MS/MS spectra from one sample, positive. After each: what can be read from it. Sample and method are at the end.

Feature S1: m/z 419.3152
- s (above 30% of base peak): 149.0221 [C8H5O3+] / 57.0697 [C4H9+] / 71.0854 [C5H11+] / 85.1015 [C6H13+]
- m (10-30%): 43.0550 [C3H7+]
- w (below 10%): 64.9764 / 204.0891 / 280.8178 / 86.1041 / 205.0815 / 99.0426 / 72.0880 / 167.0312 / 283.0063
ID: Putatively Bis(3,5,5-trimethylhexyl) phthalate (C26H42O4, [M+H]+): CC(CCOC(=O)c1ccccc1C(=O)OCCC(C)CC(C)(C)C)CC(C)(C)C Alternative with the same formula: Diisononyl phthalate (CC(C)CCCCCCOC(=O)c1ccccc1C(=O)OCCCCCCC(C)C).

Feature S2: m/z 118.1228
- s (above 30% of base peak): 44.0500 [C2H6N+ (C4H10O lost)] / 72.0807 [C4H10N+ (C2H6O lost)] / 100.1120 [C6H14N+ (H2O lost)] / 45.0340 [C2H5O+ (C4H11N lost)] / 118.1223 [C6H16NO+ precursor] / 74.0965 [C4H12N+ (C2H4O lost)]
- m (10-30%): 58.0652 [C3H8N+ (C3H8O lost)] / 59.0738 / 46.0651 [C2H8N+ (C4H8O lost)]
- w (below 10%): 70.0644 [C4H8N+ (C2H8O lost)] / 67.9352 / 90.0909 / 72.9361 / 91.0535
ID: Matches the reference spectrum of N,N-Diethylethanolamine. Formula C6H15NO, ion [M+H]+, structure CCN(CC)CCO.

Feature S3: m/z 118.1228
- s (above 30% of base peak): 44.0499 [C2H6N+ (C4H10O lost)] / 72.0807 [C4H10N+ (C2H6O lost)] / 100.1117 [C6H14N+ (H2O lost)] / 45.0341 [C2H5O+ (C4H11N lost)] / 118.1222 [C6H16NO+ precursor] / 74.0970 [C4H12N+ (C2H4O lost)]
- m (10-30%): 59.0728 / 58.0652 [C3H8N+ (C3H8O lost)]
- w (below 10%): 46.0650 [C2H8N+ (C4H8O lost)] / 72.9365 / 57.0587 / 90.0909 / 59.9304
ID: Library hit: N,N-Diethylethanolamine; C6H15NO; [M+H]+; CCN(CC)CCO. Stereochemistry is not determined. (Organic nitrogen compounds / Organonitrogen compounds).

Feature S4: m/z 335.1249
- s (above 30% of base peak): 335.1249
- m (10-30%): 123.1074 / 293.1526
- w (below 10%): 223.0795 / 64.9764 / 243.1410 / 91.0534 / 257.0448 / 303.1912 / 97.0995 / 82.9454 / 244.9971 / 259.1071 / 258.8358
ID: Unassigned.

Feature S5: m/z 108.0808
- s (above 30% of base peak): 108.0804 [C7H10N+ precursor]
- m (10-30%): 41.0387 [C3H5+ (C4H5N lost)] / 67.0538 [C5H7+ (C2H3N lost)]
- w (below 10%): 65.0384 [C5H5+ (C2H5N lost)] / 92.0490 [C6H6N+ (CH4 lost)] / 93.0555 / 81.0554 / 42.0345 [C2H4N+ (C5H6 lost)] / 80.0493 [C5H6N+ (C2H4 lost)] / 106.0662 / 41.0644 / 79.0514 / 55.0555
ID: Neutral formula C7H9N ([M+H]+); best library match 2,6-Dimethylpyridine, SMILES Cc1cccc(C)n1.

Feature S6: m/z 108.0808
- s (above 30% of base peak): 108.0808 [C7H10N+ precursor] / 67.0547 [C5H7+ (C2H3N lost)]
- m (10-30%): 41.0390 [C3H5+ (C4H5N lost)] / 93.0565 [C6H7N+•] / 80.0492 [C5H6N+ (C2H4 lost)]
- w (below 10%): 81.0572 / 42.0346 [C2H4N+ (C5H6 lost)] / 92.0498 [C6H6N+ (CH4 lost)] / 65.0390 [C5H5+ (C2H5N lost)] / 63.0000 / 77.0373 / 67.0883
ID: The ion is C7H10N+.

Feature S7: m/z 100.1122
- s (above 30% of base peak): 72.0810 [C4H10N+ (C2H4 lost)] / 44.0499 [C2H6N+ (C4H8 lost)] / 55.0543 [C4H7+ (C2H7N lost)] / 100.1118 [C6H14N+ precursor]
- m (10-30%): 58.0295 / 72.9371 / 71.9284 / 69.0330
- w (below 10%): 70.0644 [C4H8N+ (C2H6 lost)] / 83.0857 [C6H11+ (NH3 lost)] / 71.0482 / 68.0473 / 71.9883 / 67.9342
ID: C6H14N+; most likely C6H13N as [M+H]+. No structure assigned.
Structure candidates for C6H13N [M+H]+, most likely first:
  CC1CCCCN1 0.13
  Cyclohexylamine, NC1CCCCC1 0.06
  2,5-dimethylpyrrolidine, CC1CCC(C)N1 0.03
  something else 0.78

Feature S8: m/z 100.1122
- s (above 30% of base peak): 44.0502 [C2H6N+ (C4H8 lost)] / 72.0809 [C4H10N+ (C2H4 lost)] / 100.1113 [C6H14N+ precursor] / 58.0289
- m (10-30%): 71.9292 / 55.0546 [C4H7+ (C2H7N lost)] / 72.9368 / 83.0838 / 69.0340 / 58.0654 [C3H8N+ (C3H6 lost)]
- w (below 10%): 55.9349 / 70.0666 / 53.0390 [C4H5+ (C2H9N lost)] / 58.9601
ID: C6H14N+; most likely C6H13N as [M+H]+. No structure assigned.
Structure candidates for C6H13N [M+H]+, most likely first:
  CC1CCCCN1 0.13
  Cyclohexylamine, NC1CCCCC1 0.06
  2,5-dimethylpyrrolidine, CC1CCC(C)N1 0.03
  something else 0.78

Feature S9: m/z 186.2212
- s (above 30% of base peak): 186.2207 [C12H28N+ precursor] / 130.1587 [C8H20N+ (C4H8 lost)] / 57.0701 [C4H9+]
- m (10-30%): 74.0967 [C4H12N+] / 41.0393 [C3H5+]
- w (below 10%): 128.1432 [C8H18N+ (C4H10 lost)] / 131.0837 / 86.0976 / 55.9344 / 140.1055
ID: The ion is C12H28N+. Class: Organonitrogen compounds.

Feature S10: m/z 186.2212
- s (above 30% of base peak): 186.2213 [C12H28N+ precursor] / 130.1593 [C8H20N+ (piece *N(CCCC)CCCC)] / 57.0699 [C4H9+ (piece *CCCC)]
- m (10-30%): 41.0386 / 74.0967 [C4H12N+]
- w (below 10%): 128.1443 / 98.9598 / 86.0956 [C5H12N+]
ID: [M+H]+ of Tributylamine (C12H27N); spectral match. CCCCN(CCCC)CCCC.

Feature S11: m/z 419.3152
- s (above 30% of base peak): 149.0230 [C8H5O3+] / 57.0703 [C4H9+] / 71.0859 [C5H11+] / 85.1018 [C6H13+]
- m (10-30%): 43.0544 [C3H7+] / 108.0443
- w (below 10%): 86.1055 / 282.8983 / 354.8177 / 72.0874 / 64.9761 / 368.7986 / 292.9991 / 186.0314
ID: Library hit: Bis(3,5,5-trimethylhexyl) phthalate; C26H42O4; [M+H]+; CC(CCOC(=O)c1ccccc1C(=O)OCCC(C)CC(C)(C)C)CC(C)(C)C. The isomer Diisononyl phthalate (CC(C)CCCCCCOC(=O)c1ccccc1C(=O)OCCCCCCC(C)C) fits about as well.

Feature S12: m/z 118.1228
- s (above 30% of base peak): 44.0501 [C2H6N+ (C4H10O lost)] / 72.0810 [C4H10N+ (C2H6O lost)] / 100.1122 [C6H14N+ (H2O lost)] / 45.0341 [C2H5O+ (C4H11N lost)] / 74.0969 [C4H12N+ (C2H4O lost)]
- m (10-30%): 58.0654 [C3H8N+ (C3H8O lost)] / 118.1229 [C6H16NO+ precursor] / 46.0660 [C2H8N+ (C4H8O lost)]
- w (below 10%): 59.0733 / 70.0652 [C4H8N+ (C2H8O lost)] / 76.9334 / 55.9348 / 42.0337
ID: Neutral formula C6H15NO ([M+H]+); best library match N,N-Diethylethanolamine, SMILES CCN(CC)CCO.

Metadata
Organism: Homo sapiens
MS platform: 6545 Q-TOF LC/MS
Dataset: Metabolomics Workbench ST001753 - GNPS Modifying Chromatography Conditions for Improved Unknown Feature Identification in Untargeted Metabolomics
